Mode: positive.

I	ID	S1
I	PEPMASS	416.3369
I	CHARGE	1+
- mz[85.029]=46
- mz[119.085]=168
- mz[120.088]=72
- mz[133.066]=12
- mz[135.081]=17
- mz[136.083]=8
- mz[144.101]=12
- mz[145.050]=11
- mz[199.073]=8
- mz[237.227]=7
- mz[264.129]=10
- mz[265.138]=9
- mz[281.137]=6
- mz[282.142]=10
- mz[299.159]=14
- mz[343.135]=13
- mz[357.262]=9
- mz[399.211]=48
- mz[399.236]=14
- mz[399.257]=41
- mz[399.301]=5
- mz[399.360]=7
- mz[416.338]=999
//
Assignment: Ion formula C23H46NO5+; adduct and structure open. Eluted at 1.2 min.
Assigned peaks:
m/z 416.338 C23H46NO5+ precursor
m/z 357.262 C20H37O5+ (loss of C3H9N)
m/z 145.050 C6H9O4+
m/z 144.101 C7H14NO2+
m/z 135.081 C9H11O+
m/z 119.085 C9H11+
m/z 85.029 C4H5O2+

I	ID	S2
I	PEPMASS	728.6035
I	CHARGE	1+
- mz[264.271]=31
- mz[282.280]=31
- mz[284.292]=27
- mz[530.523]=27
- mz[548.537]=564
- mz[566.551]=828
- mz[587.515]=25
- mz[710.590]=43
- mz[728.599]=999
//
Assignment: Lipid HexCer 36:1;O2 (C42H81NO8, [M+H]+); chains and positions are not fixed. Eluted at 6.5 min.
Assigned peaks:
m/z 728.599 C42H82NO8+ precursor
m/z 710.590 C42H80NO7+ (loss of H2O)
m/z 566.551 C36H72NO3+
m/z 548.537 C36H70NO2+

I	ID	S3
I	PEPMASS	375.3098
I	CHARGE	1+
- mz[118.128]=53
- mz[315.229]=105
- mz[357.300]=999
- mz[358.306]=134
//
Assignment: Ion C21H43O5+; neutral C21H42O5, RDBE 1; structure open. Eluted at 2.5 min.
Assigned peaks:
m/z 357.300 C21H41O4+ (loss of H2O)

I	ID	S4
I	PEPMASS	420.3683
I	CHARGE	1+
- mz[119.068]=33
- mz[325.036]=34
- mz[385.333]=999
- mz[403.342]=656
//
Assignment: C23H50NO5+; most likely C23H46O5 as [M+NH4]+. No structure assigned. Eluted at 3.5 min.
Possible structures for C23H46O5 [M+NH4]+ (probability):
[3-hydroxy-2,2-bis(hydroxymethyl)propyl] octadecanoate, CCCCCCCCCCCCCCCCCC(=O)OCC(CO)(CO)CO, p=7%
CC(C)CCCCCCCCCCCCCCC(=O)OCC(CO)(CO)CO, p=5%
not listed, p=88%
Assigned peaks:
m/z 403.342 C23H47O5+ (loss of NH3)
m/z 385.333 C23H45O4+ (loss of H2O + NH3)

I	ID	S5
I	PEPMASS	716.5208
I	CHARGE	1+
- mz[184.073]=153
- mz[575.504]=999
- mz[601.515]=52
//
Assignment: Ion formula C39H75NO8P+; adduct and structure open. Eluted at 6.3 min.
Assigned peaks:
m/z 575.504 C37H67O4+
m/z 184.073 C5H15NO4P+

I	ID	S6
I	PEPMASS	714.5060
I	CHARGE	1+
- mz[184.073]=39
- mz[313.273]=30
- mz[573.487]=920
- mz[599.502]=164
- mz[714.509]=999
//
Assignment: [M+H]+ of PE 34:3, C39H72NO8P (rule-based lipid annotation). Sum composition; the individual chains are not resolved. Eluted at 6.2 min.
Assigned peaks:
m/z 714.509 C39H73NO8P+ precursor
m/z 573.487 C37H65O4+

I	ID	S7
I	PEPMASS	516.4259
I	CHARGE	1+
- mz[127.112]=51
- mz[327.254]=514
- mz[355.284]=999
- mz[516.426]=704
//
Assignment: C29H58NO6+; most likely C29H54O6 as [M+NH4]+. No structure assigned. Eluted at 5.9 min.
Assigned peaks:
m/z 516.426 C29H58NO6+ precursor
m/z 355.284 C21H39O4+
m/z 327.254 C19H35O4+
m/z 127.112 C8H15O+

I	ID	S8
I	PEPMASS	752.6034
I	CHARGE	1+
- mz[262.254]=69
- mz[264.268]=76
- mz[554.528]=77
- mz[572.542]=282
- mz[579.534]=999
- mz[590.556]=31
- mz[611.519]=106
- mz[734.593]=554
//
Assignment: C44H82NO8+; most likely C44H81NO8 as [M+H]+. No structure assigned. Class: Sphingolipids. Eluted at 6.5 min.
Assigned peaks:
m/z 734.593 C44H80NO7+ (loss of H2O)
m/z 611.519 C37H71O6+
m/z 579.534 C37H71O4+
m/z 572.542 C38H70NO2+
m/z 554.528 C38H68NO+
m/z 264.268 C18H34N+
m/z 262.254 C18H32N+

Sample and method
Organism or sample type: Mus musculus
This injection: treatment: high-fat diet plus streptozotocin; strain: C57BL/6; time: 16 weeks of age; material: sciatic nerve
Data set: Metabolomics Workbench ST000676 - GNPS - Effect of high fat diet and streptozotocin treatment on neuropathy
